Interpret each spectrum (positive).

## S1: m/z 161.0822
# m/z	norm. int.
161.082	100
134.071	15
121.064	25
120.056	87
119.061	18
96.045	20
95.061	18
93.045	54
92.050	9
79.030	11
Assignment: Ion formula C8H9N4+; adduct and structure open. Estimated probability 0.97. Elutes at 0.3 min.
Fragment ions: m/z 161.082 precursor; m/z 134.071 C7H8N3+ loss of HCN; m/z 121.064 C6H7N3+•; m/z 120.056 C6H6N3+ loss of C2H3N; m/z 119.061 C7H7N2+ loss of CH2N2; m/z 95.061 C5H7N2+ loss of C3H2N2; m/z 93.045 C5H5N2+ loss of C3H4N2; m/z 92.050 C6H6N+ loss of C2H3N3; m/z 79.030 C4H3N2+ loss of C4H6N2

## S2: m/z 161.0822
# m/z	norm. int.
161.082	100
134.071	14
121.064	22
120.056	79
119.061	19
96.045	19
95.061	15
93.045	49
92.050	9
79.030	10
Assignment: Ion formula C8H9N4+; adduct and structure open. Estimated probability 0.97. Elutes at 0.4 min.
Fragment ions: m/z 161.082 precursor; m/z 134.071 C7H8N3+ loss of HCN; m/z 121.064 C6H7N3+•; m/z 120.056 C6H6N3+ loss of C2H3N; m/z 119.061 C7H7N2+ loss of CH2N2; m/z 95.061 C5H7N2+ loss of C3H2N2; m/z 93.045 C5H5N2+ loss of C3H4N2; m/z 92.050 C6H6N+ loss of C2H3N3; m/z 79.030 C4H3N2+ loss of C4H6N2

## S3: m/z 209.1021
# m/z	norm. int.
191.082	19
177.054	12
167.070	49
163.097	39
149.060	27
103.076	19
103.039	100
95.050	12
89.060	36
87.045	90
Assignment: Ion formula C8H17O6+; adduct and structure open. Estimated probability 0.97. Elutes at 0.6 min.
Fragment ions: m/z 163.097 C7H15O4+ loss of CH2O2; m/z 103.076 C5H11O2+; m/z 103.039 C4H7O3+; m/z 95.050 C6H7O+; m/z 89.060 C4H9O2+; m/z 87.045 C4H7O2+

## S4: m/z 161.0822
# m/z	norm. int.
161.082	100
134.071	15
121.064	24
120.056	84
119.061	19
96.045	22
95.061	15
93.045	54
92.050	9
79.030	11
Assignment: Ion formula C8H9N4+; adduct and structure open. Estimated probability 0.97. Elutes at 0.5 min.
Fragment ions: m/z 161.082 precursor; m/z 134.071 C7H8N3+ loss of HCN; m/z 121.064 C6H7N3+•; m/z 120.056 C6H6N3+ loss of C2H3N; m/z 119.061 C7H7N2+ loss of CH2N2; m/z 95.061 C5H7N2+ loss of C3H2N2; m/z 93.045 C5H5N2+ loss of C3H4N2; m/z 92.050 C6H6N+ loss of C2H3N3; m/z 79.030 C4H3N2+ loss of C4H6N2

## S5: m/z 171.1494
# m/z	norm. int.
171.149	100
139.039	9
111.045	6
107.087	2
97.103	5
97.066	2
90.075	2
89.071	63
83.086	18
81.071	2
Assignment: C9H19N2O+; most likely C9H18N2O as [M+H]+. No structure assigned. Estimated probability 0.91. Elutes at 0.5 min.
Ranked candidates for C9H18N2O [M+H]+: 3-Cyclohexyl-1,1-dimethylurea, CN(C)C(=O)NC1CCCCC1 0.25; 1-Cyclohexyl-3-ethylurea, CCNC(=O)NC1CCCCC1 0.05; not listed 0.70
Fragment ions: m/z 171.149 precursor; m/z 89.071 C3H9N2O+ loss of C6H10; m/z 83.086 C6H11+ loss of C3H8N2O

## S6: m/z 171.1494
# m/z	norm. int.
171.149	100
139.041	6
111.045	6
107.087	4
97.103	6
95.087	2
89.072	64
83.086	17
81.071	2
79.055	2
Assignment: C9H19N2O+; most likely C9H18N2O as [M+H]+. No structure assigned. Estimated probability 0.91. Elutes at 0.3 min.
Ranked candidates for C9H18N2O [M+H]+: 3-Cyclohexyl-1,1-dimethylurea, CN(C)C(=O)NC1CCCCC1 0.25; 1-Cyclohexyl-3-ethylurea, CCNC(=O)NC1CCCCC1 0.05; not listed 0.70
Fragment ions: m/z 171.149 precursor; m/z 89.072 C3H9N2O+ loss of C6H10; m/z 83.086 C6H11+ loss of C3H8N2O

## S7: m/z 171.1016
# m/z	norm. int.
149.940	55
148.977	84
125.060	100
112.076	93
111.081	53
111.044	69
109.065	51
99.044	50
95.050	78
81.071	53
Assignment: C9H15O3+; most likely C9H14O3 as [M+H]+. No structure assigned. Estimated probability 0.95. Elutes at 0.5 min.
Ranked candidates for C9H14O3 [M+H]+: 4-hydroxybut-2-enyl 2-methylbut-2-enoate, CC=C(C)C(=O)OCC=CCO 0.10; not listed 0.90
Fragment ions: m/z 125.060 C7H9O2+ loss of C2H6O; m/z 111.081 C7H11O+ loss of C2H4O2; m/z 111.044 C6H7O2+ loss of C3H8O; m/z 109.065 C7H9O+ loss of C2H6O2; m/z 99.044 C5H7O2+ loss of C4H8O; m/z 95.050 C6H7O+ loss of C3H8O2; m/z 81.071 C6H9+ loss of C3H6O3

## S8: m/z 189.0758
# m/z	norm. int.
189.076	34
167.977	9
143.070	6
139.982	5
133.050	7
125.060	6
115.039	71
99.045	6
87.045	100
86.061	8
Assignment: Ion formula C8H13O5+; adduct and structure open. Estimated probability 0.99. Elutes at 0.6 min.
Fragment ions: m/z 189.076 precursor; m/z 143.070 C7H11O3+ loss of CH2O2; m/z 133.050 C5H9O4+ loss of C3H4O; m/z 125.060 C7H9O2+ loss of CH2O2 + H2O; m/z 115.039 C5H7O3+ loss of C3H6O2; m/z 99.045 C5H7O2+ loss of C3H6O3; m/z 87.045 C4H7O2+

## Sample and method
Listed for the study as a whole: Homo sapiens, environmental samples
MS platform: Orbitrap (Q-Exactive)
Study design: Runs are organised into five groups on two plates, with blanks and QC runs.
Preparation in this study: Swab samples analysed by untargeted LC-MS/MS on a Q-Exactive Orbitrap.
Sample: material: swab
Accession: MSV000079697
